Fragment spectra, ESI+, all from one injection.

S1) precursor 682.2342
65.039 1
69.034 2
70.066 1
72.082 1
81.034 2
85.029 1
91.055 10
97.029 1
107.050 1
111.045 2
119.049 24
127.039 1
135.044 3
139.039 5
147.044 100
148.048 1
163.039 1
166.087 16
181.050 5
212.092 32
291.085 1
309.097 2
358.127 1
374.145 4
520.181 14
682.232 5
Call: The ion is C31H40NO16+. Collision energy 27.5.
Annotated peaks: 682.232 = C31H40NO16+ (precursor); 520.181 = C22H32O14+•; 374.145 = C16H24NO9+; 212.092 = C10H14NO4+; 181.050 = C9H9O4+; 166.087 = C9H12NO2+; 147.044 = C9H7O2+; 139.039 = C7H7O3+; 119.049 = C8H7O+; 91.055 = C7H7+

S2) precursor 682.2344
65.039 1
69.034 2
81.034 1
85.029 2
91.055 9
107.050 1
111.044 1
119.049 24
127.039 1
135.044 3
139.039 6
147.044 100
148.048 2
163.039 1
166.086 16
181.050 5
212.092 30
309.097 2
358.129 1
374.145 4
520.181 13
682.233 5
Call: The ion is C31H40NO16+. Collision energy 27.5.
Annotated peaks: 682.233 = C31H40NO16+ (precursor); 520.181 = C25H30NO11+; 374.145 = C16H24NO9+; 212.092 = C10H14NO4+; 181.050 = C9H9O4+; 166.086 = C9H12NO2+; 147.044 = C9H7O2+; 139.039 = C7H7O3+; 119.049 = C8H7O+; 91.055 = C7H7+

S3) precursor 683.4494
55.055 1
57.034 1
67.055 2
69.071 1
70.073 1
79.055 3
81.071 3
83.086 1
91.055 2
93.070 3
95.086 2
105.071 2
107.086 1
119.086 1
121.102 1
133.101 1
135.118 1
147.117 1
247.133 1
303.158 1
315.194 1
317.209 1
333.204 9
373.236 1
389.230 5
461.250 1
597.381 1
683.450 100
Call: Likely formula C39H64O8 ([M+Na]+, ion C39H64NaO8+). Collision energy 27.5.
Annotated peaks: 683.450 = C39H64NaO8+ (precursor); 389.230 = C21H34NaO5+; 373.236 = C21H34NaO4+; 333.204 = C18H30NaO4+; 315.194 = C18H28NaO3+; 303.158 = C16H24NaO4+; 247.133 = C15H19O3+; 147.117 = C11H15+; 135.118 = C10H15+; 133.101 = C10H13+; 121.102 = C9H13+; 119.086 = C9H11+; 107.086 = C8H11+; 105.071 = C8H9+; 95.086 = C7H11+; 93.070 = C7H9+; 91.055 = C7H7+; 83.086 = C6H11+; 81.071 = C6H9+; 79.055 = C6H7+; 69.071 = C5H9+; 67.055 = C5H7+; 57.034 = C3H5O+; 55.055 = C4H7+

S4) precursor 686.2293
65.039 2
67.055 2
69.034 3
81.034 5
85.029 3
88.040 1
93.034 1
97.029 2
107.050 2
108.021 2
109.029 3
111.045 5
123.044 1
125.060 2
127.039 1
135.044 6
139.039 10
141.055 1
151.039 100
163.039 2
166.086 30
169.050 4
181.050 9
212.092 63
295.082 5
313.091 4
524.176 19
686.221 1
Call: The ion is C30H40NO17+. Collision energy 27.5.
Annotated peaks: 524.176 = C24H30NO12+; 295.082 = C14H15O7+; 212.092 = C10H14NO4+; 181.050 = C9H9O4+; 169.050 = C8H9O4+; 166.086 = C9H12NO2+; 151.039 = C8H7O3+; 139.039 = C7H7O3+; 135.044 = C8H7O2+; 111.045 = C6H7O2+; 81.034 = C5H5O+

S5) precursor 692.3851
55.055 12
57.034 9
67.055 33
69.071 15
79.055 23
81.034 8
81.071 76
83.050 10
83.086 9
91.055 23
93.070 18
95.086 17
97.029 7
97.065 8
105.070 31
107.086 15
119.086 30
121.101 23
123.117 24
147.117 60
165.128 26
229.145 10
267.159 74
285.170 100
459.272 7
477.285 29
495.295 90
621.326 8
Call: Likely formula C33H54O14 ([M+NH4]+, ion C33H58NO14+). Collision energy 27.5.
Annotated peaks: 495.295 = C27H43O8+; 285.170 = C15H25O5+; 267.159 = C15H23O4+; 229.145 = C12H21O4+; 165.128 = C11H17O+; 147.117 = C11H15+; 123.117 = C9H15+; 121.101 = C9H13+; 119.086 = C9H11+; 107.086 = C8H11+; 105.070 = C8H9+; 97.065 = C6H9O+; 97.029 = C5H5O2+; 95.086 = C7H11+; 93.070 = C7H9+; 91.055 = C7H7+; 83.086 = C6H11+; 83.050 = C5H7O+; 81.071 = C6H9+; 81.034 = C5H5O+; 79.055 = C6H7+; 69.071 = C5H9+; 67.055 = C5H7+; 57.034 = C3H5O+; 55.055 = C4H7+

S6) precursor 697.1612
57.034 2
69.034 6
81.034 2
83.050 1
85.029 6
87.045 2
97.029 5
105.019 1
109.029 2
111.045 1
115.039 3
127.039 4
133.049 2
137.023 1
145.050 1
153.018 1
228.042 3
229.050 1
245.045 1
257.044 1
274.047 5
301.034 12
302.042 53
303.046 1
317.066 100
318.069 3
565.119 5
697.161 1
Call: Likely formula C30H32O19 ([M+H]+, ion C30H33O19+). Collision energy 27.5.
Annotated peaks: 697.161 = C30H33O19+ (precursor); 565.119 = C25H25O15+; 317.066 = C16H13O7+; 302.042 = C15H10O7+•; 301.034 = C15H9O7+; 97.029 = C5H5O2+; 85.029 = C4H5O2+; 69.034 = C4H5O+

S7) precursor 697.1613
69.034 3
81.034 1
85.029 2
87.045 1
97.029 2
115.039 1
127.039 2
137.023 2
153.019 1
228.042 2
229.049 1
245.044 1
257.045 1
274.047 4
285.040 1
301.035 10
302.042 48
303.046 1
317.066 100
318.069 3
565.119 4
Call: Likely formula C30H32O19 ([M+H]+, ion C30H33O19+). Likely class: Flavonoids. Collision energy 27.5.
Annotated peaks: 317.066 = C16H13O7+; 302.042 = C15H10O7+•; 301.035 = C15H9O7+

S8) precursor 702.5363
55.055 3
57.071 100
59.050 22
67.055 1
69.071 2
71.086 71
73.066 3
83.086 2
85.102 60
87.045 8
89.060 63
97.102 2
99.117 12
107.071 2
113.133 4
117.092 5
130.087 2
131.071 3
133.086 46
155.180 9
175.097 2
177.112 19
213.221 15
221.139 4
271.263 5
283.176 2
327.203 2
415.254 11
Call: Likely formula C35H72O12 ([M+NH4]+, ion C35H76NO12+). Collision energy 27.5.
Annotated peaks: 221.139 = C10H21O5+; 213.221 = C14H29O+; 177.112 = C8H17O4+; 155.180 = C11H23+; 133.086 = C6H13O3+; 117.092 = C6H13O2+; 113.133 = C8H17+; 99.117 = C7H15+; 89.060 = C4H9O2+; 87.045 = C4H7O2+; 85.102 = C6H13+; 71.086 = C5H11+; 59.050 = C3H7O+; 57.071 = C4H9+
Chance of each structure for C35H72O12 [M+NH4]+: CCCCCCCCCCCCCOCCOCCOCCOCCOCCOCCOCCOCCOCCOCCOCCO (30%); CC(C)CCCCCCCCCCOCCOCCOCCOCCOCCOCCOCCOCCOCCOCCOCCO (8%); something else (62%)

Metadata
Study organism: Pterocarpus macrocarpus
Mass spectrometer: Q Exactive
Title: Reference metabolome of Pterocarpus macrocarpus, several tissues, redundant spectra removed
